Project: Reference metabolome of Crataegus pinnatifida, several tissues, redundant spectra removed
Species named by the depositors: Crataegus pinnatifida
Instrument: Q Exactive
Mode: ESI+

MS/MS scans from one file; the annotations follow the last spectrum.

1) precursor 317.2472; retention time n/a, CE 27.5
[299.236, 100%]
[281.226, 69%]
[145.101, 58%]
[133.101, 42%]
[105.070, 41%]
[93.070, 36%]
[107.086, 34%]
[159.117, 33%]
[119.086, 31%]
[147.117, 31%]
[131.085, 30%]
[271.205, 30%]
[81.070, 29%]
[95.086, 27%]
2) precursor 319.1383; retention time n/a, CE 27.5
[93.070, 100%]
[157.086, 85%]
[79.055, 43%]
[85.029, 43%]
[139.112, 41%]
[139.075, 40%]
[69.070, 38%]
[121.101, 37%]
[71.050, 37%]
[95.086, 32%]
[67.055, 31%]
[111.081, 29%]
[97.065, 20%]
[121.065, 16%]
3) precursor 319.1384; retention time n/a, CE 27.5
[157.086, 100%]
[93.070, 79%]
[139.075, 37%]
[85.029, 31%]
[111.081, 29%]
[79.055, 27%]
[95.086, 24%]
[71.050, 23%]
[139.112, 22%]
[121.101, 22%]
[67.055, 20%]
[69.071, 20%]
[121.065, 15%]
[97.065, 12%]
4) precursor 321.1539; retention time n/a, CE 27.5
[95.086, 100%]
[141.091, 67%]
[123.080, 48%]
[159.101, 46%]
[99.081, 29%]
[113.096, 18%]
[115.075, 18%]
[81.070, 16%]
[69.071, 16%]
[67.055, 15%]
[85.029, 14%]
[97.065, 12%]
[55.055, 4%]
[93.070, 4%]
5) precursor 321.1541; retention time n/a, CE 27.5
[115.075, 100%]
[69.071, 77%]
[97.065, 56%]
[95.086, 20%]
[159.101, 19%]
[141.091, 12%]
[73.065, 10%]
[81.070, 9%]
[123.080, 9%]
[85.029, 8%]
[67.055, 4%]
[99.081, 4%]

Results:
1 (317.2472): Fragment formulas: 299.236 C21H31O+, 281.226 C21H29+, 145.101 C11H13+, 133.101 C10H13+. Ion C21H33O2+, likely [M+H]+ of C21H32O2; structure open. (p = 0.99).
Ranked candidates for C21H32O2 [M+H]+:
- 5beta-pregnan-3,20-dione, CC(=O)C1CCC2C3CCC4CC(=O)CCC4(C)C3CCC12C, p=29%
- CC(=O)C1CCC2C3CC=C4CCC(O)CC4(C)C3CCC12C, p=5%
- CC(=O)C1CCC2C3CC=C4CC(C)(O)CCC4C3CCC12C, p=5%
- CC12CCC(=O)CC1CCC1C2CCC2(C)C1CCC21CCO1, p=4%
- something else, p=57%
2 (319.1383): Ion C14H23O8+, likely [M+H]+ of C14H22O8; structure open.
3 (319.1384): Fragments: 157.086 C8H13O3+, 139.075 C8H11O2+, 93.070 C7H9+. Ion C14H23O8+, likely [M+H]+ of C14H22O8; structure open. (p = 0.82)
4 (321.1539): Composition C14H25O8+; not identified further.
5 (321.1541): Fragments: 115.075 C6H11O2+, 97.065 C6H9O+, 95.086 C7H11+, 69.071 C5H9+. Composition C14H25O8+; not identified further. (p = 0.99)
